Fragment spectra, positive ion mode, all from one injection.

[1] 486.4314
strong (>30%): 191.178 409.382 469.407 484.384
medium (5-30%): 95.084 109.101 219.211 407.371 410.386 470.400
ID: Likely formula C32H52O2 ([M+NH4]+, ion C32H56NO2+). Estimated probability 0.92. Retention 13.9 min.
Possible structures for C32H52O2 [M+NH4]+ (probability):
  lupeol acetate, C=C(C)C1CCC2(C)CCC3(C)C(CCC4C5(C)CCC(OC(C)=O)C(C)(C)C5CCC43C)C12: 6%
  CC(=O)OC1CCC2(C)C(CCC3(C)C2CC=C2C4C(C)C(C)CCC4(C)CCC23C)C1(C)C: 6%
  beta-amyrin acetate, CC(=O)OC1CCC2(C)C(CCC3(C)C2CC=C2C4CC(C)(C)CCC4(C)CCC23C)C1(C)C: 3%
  other: 85%
Peak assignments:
  95.084 C7H11+
  109.101 C8H13+
  191.178 C14H23+
  219.211 C16H27+
  409.382 C30H49+ loss of C2H7NO2
  469.407 C32H53O2+ loss of NH3
  470.400 C31H52NO2+ loss of CH4

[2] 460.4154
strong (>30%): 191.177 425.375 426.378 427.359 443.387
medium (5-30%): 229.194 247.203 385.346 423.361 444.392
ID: Likely formula C30H50O2 ([M+NH4]+, ion C30H54NO2+). Estimated probability 0.97. Retention 12.2 min.
Peak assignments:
  191.177 C14H23+
  229.194 C17H25+
  247.203 C17H27O+
  385.346 C27H45O+ loss of C3H9NO
  425.375 C30H49O+ loss of H2O + NH3
  443.387 C30H51O2+ loss of NH3

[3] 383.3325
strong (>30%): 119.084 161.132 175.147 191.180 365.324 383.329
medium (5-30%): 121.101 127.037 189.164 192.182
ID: Composition C27H43O+; not identified further. Estimated probability 0.99. Retention 13.3 min.
Peak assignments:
  119.084 C9H11+
  121.101 C9H13+
  161.132 C12H17+
  175.147 C13H19+
  189.164 C14H21+ loss of C13H22O
  191.180 C14H23+ loss of C13H20O
  365.324 C27H41+ loss of H2O
  383.329 C27H43O+ (precursor)

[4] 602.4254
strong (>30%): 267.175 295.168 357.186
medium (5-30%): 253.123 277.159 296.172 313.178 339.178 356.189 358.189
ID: Unknown. Retention 13.1 min.

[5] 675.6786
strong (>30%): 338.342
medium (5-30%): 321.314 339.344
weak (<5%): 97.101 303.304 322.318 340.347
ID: Composition C44H87N2O2+; not identified further. Estimated probability 0.99. Retention 12.4 min.
Peak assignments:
  303.304 C22H39+
  321.314 C22H41O+
  338.342 C22H44NO+

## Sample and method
Sample origin: Euphorbia weberbaueri
Instrument: Maxis II q-TOF
Preparation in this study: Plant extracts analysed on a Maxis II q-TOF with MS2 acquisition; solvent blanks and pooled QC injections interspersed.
Project: Various plant parts
Keywords: Euphorbia, LC-MS
MassIVE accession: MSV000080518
